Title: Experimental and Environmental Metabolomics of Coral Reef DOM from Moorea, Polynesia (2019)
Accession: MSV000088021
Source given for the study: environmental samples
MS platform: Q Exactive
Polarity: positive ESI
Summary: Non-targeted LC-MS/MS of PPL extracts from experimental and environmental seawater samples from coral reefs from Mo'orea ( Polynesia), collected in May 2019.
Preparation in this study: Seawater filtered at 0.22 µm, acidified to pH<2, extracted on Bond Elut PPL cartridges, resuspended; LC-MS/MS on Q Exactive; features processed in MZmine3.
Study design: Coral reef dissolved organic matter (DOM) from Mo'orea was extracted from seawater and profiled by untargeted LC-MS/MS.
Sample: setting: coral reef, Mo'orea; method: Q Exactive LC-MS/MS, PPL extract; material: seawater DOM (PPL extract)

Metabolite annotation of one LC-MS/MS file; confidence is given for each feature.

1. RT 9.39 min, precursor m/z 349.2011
79.0544(67.5) C6H7+
93.0700(66.1) C7H9+
105.0699(100.0) C8H9+
131.0492(66.8) C9H7O+
131.0855(70.1) C10H11+
133.1012(74.2) C10H13+
135.0805(72.3) C9H11O+
151.0754(99.4) C9H11O2+
163.0755(68.3) C10H11O2+
243.1746(77.5) C17H23O+
Likely formula C20H28O5 ([M+H]+, ion C20H29O5+). Estimated probability 0.96.

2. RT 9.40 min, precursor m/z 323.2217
91.0542(38.3) C7H7+
105.0699(33.9) C8H9+
119.0855(38.2) C9H11+
121.1012(49.2) C9H13+
131.0856(31.4) C10H11+
133.1012(100.0) C10H13+
147.1168(67.9) C11H15+
213.1638(77.1) C16H21+
231.1744(81.3) C16H23O+ (loss of C3H8O3)
323.2219(42.5) C19H31O4+ precursor
Composition C19H31O4+; not identified further. Estimated probability 1.00.

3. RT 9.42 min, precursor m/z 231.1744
91.0543(12.3) C7H7+
105.0700(17.9) C8H9+
119.0856(11.7) C9H11+
131.0856(15.8) C10H11+
133.1012(25.1) C10H13+ (loss of C6H10O)
145.1013(14.0) C11H13+ (loss of C5H10O)
147.1169(27.6) C11H15+ (loss of C5H8O)
171.1169(14.7) C13H15+ (loss of C3H8O)
213.1639(48.3) C16H21+ (loss of H2O)
231.1745(100.0) C16H23O+ precursor
Composition C16H23O+; not identified further. Estimated probability 1.00. May be an in-source fragment of 2.

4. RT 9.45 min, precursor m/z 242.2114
81.0701(15.9) C6H9+
93.0701(9.1) C7H9+
95.0855(24.0) C7H11+
109.1012(18.9) C8H13+
133.1016(9.5) C10H13+
135.0805(21.3)
175.1481(12.5) C13H19+ (loss of CH9NO2)
210.1851(30.7) C13H24NO+ (loss of CH4O)
225.1856(9.8) C14H25O2+ (loss of NH3)
242.2118(100.0) C14H28NO2+ precursor
Composition C14H28NO2+; not identified further. Estimated probability 1.00.

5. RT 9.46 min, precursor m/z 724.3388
87.0442(20.7) C4H7O2+
105.0546(2.6)
155.0704(100.0) C8H11O3+
173.0811(11.7) C8H13O4+
191.0915(4.5) C8H15O5+
241.1073(10.7) C12H17O5+
259.1179(20.1) C12H19O6+
277.1278(3.9)
345.1548(12.4) C16H25O8+
431.1938(4.2)
Likely formula C32H50O17 ([M+NH4]+, ion C32H54NO17+). Likely class: Carboxylic acids and derivatives. Estimated probability 1.00.
Chance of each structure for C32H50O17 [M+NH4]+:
CC(O)CC(=O)OC(C)CC(=O)OC(C)CC(=O)OC(C)CC(=O)OC(C)CC(=O)OC(C)CC(=O)OC(C)CC(=O)OC(C)CC(=O)O (in silico) 24%
other 76%

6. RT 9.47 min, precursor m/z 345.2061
81.0700(15.1) C6H9+
97.1013(14.9) C7H13+
105.0700(17.5) C8H9+
107.0857(14.2) C8H11+
121.1013(13.3) C9H13+
125.0962(18.9) C8H13O+
165.0911(79.7) C10H13O2+
189.1122(21.6) C9H17O4+
327.1962(14.1) C21H27O3+ (loss of H2O)
345.2064(100.0) C21H29O4+ precursor
Composition C21H29O4+; not identified further. Estimated probability 1.00.

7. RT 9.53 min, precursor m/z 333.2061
105.0335(35.5) C7H5O+
107.0855(13.7) C8H11+
109.0648(15.3) C7H9O+
121.1012(15.3) C9H13+
149.0962(100.0) C10H13O+
157.1013(12.2) C12H13+
197.1326(12.6) C15H17+
255.1744(18.5) C18H23O+ (loss of C2H6O3)
314.9840(16.8)
333.2051(17.1) C20H29O4+ precursor
Composition C20H29O4+; not identified further. Estimated probability 1.00.

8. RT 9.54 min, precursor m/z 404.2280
83.0493(7.8) C5H7O+
101.0597(17.5) C5H9O2+
111.0441(46.6) C6H7O2+
129.0546(31.0) C6H9O3+
147.0653(10.2) C6H11O4+
183.1017(15.0) C10H15O3+
187.0965(100.0) C9H15O4+
201.1121(17.8) C10H17O4+
241.1435(32.3) C13H21O4+
387.2016(74.1) C19H31O8+ (loss of NH3)
Composition C19H34NO8+; not identified further. Possibly formed in the source. Estimated probability 1.00.

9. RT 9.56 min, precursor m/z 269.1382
95.0856(31.5) C7H11+
107.0855(50.5) C8H11+
109.1012(28.2) C8H13+
121.1012(63.1) C9H13+
135.0806(32.9) C9H11O+
149.0962(100.0) C10H13O+
163.0756(25.6) C10H11O2+
177.0911(68.3) C11H13O2+ (loss of C3H8O3)
209.1173(42.7) C12H17O3+ (loss of C2H4O2)
251.2009(52.7)
Composition C14H21O5+; not identified further. Estimated probability 1.00.

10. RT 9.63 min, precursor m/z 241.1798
81.0701(12.7) C6H9+
83.0857(14.9) C6H11+
95.0492(15.6) C6H7O+
97.1013(60.5) C7H13+
99.0805(100.0) C6H11O+
107.0855(30.5) C8H11+
125.0962(62.1) C8H13O+
195.1744(12.1) C13H23O+ (loss of CH2O2)
223.1687(14.2) C14H23O2+ (loss of H2O)
241.1803(28.9) C14H25O3+ precursor
Composition C14H25O3+; not identified further. Estimated probability 0.99.

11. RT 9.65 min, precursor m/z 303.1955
81.0701(18.2) C6H9+
95.0855(26.2) C7H11+
107.0856(24.3) C8H11+
109.1012(17.0) C8H13+
123.0804(19.1) C8H11O+
133.1013(22.6) C10H13+
151.0755(22.6) C9H11O2+
221.1538(17.5) C14H21O2+ (loss of C5H6O)
285.1852(23.4) C19H25O2+ (loss of H2O)
303.1957(100.0) C19H27O3+ precursor
Composition C19H27O3+; not identified further. Estimated probability 1.00.

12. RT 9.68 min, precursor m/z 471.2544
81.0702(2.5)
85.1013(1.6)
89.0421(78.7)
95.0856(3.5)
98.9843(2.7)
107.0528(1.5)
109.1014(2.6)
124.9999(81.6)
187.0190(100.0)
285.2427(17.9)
Unknown.

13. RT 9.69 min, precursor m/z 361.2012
127.0390(10.9) C6H7O3+
137.0962(15.9) C9H13O+
151.0755(14.2) C9H11O2+
153.0549(15.3) C8H9O3+
159.1170(6.9) C12H15+
181.0861(11.7) C10H13O3+
207.1380(12.5) C13H19O2+
227.1074(6.6) C15H15O2+
343.1903(8.6) C21H27O4+ (loss of H2O)
361.2007(100.0) C21H29O5+ precursor
Composition C21H29O5+; not identified further. Estimated probability 1.00.

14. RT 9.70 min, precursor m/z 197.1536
81.0701(4.5) C6H9+
95.0856(12.3) C7H11+
97.1013(4.4) C7H13+
109.0649(4.4) C7H9O+ (loss of C5H12O)
109.1013(4.9) C8H13+ (loss of C4H8O2)
123.0805(14.4) C8H11O+ (loss of C4H10O)
127.0754(9.4) C7H11O2+ (loss of C5H10)
141.0911(4.9) C8H13O2+ (loss of C4H8)
151.1483(5.4) C11H19+ (loss of CH2O2)
197.1537(100.0) C12H21O2+ precursor
Composition C12H21O2+; not identified further. Estimated probability 1.00.

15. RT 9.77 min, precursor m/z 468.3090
86.0965(17.5) C5H12N+
101.0598(1.4)
104.1070(85.3) C5H14NO+
124.9999(7.0) C2H6O4P+
184.0734(100.0) C5H15NO4P+
258.1100(1.0)
285.2425(3.2)
450.2983(9.0) C22H45NO6P+ (loss of H2O)
468.3089(17.8) C22H47NO7P+ precursor
lysophosphatidylcholine; LPC 14:0; C22H46NO7P; [M+H]+.

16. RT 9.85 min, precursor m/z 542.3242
86.0965(20.2) C5H12N+
89.0597(1.8)
104.1070(76.8) C5H14NO+
124.9998(9.1) C2H6O4P+
133.0859(1.3)
184.0733(100.0) C5H15NO4P+
524.3135(5.6) C28H47NO6P+ (loss of H2O)
542.3242(10.4) C28H49NO7P+ precursor
[M+H]+ of LPC 20:5, C28H48NO7P (rule-based lipid annotation).

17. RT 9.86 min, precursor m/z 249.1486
81.0701(7.4) C6H9+
121.1012(19.9) C9H13+
175.0756(10.2) C11H11O2+ (loss of C4H10O)
179.0704(35.1) C10H11O3+ (loss of C5H10)
189.1273(13.3) C13H17O+ (loss of C2H4O2)
193.0857(7.9) C11H13O3+ (loss of C4H8)
203.1430(8.5) C14H19O+ (loss of CH2O2)
213.1277(9.0) C15H17O+ (loss of 2 H2O)
231.1383(100.0) C15H19O2+ (loss of H2O)
249.1489(100.0) C15H21O3+ precursor
Likely formula C15H20O3 ([M+H]+, ion C15H21O3+). Estimated probability 0.76.

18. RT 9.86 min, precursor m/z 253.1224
105.0335(5.1) C7H5O+
119.0854(1.6)
175.0753(83.7) C11H11O2+ (loss of C6H6)
178.0773(2.4)
193.1012(2.1)
207.0804(10.3) C15H11O+ (loss of C2H6O)
219.0806(1.5)
220.0882(4.8)
235.1117(100.0) C17H15O+ (loss of H2O)
253.1222(67.4) C17H17O2+ precursor
Likely formula C17H16O2 ([M+H]+, ion C17H17O2+). Estimated probability 0.99.

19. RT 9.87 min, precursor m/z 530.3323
81.0700(51.9) C6H9+
105.0698(60.7) C8H9+
119.0855(65.9) C9H11+
121.1011(61.4) C9H13+
133.1011(64.1) C10H13+
147.1168(63.5) C11H15+
161.1325(100.0) C12H17+
175.1481(75.6) C13H19+
241.1950(99.4) C18H25+
259.2057(93.1) C18H27O+
Likely formula C27H44O9 ([M+NH4]+, ion C27H48NO9+). Estimated probability 0.97.

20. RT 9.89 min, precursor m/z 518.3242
81.0701(1.6)
86.0966(19.0) C5H12N+
93.0700(1.8)
95.0856(1.3)
104.1070(78.0) C5H14NO+
124.9999(8.2) C2H6O4P+
184.0734(100.0) C5H15NO4P+
229.1954(1.5)
500.3137(7.1) C26H47NO6P+ (loss of H2O)
518.3243(14.3) C26H49NO7P+ precursor
LPC 18:3, C26H48NO7P, [M+H]+; lysophosphatidylcholine by its class-specific fragments.
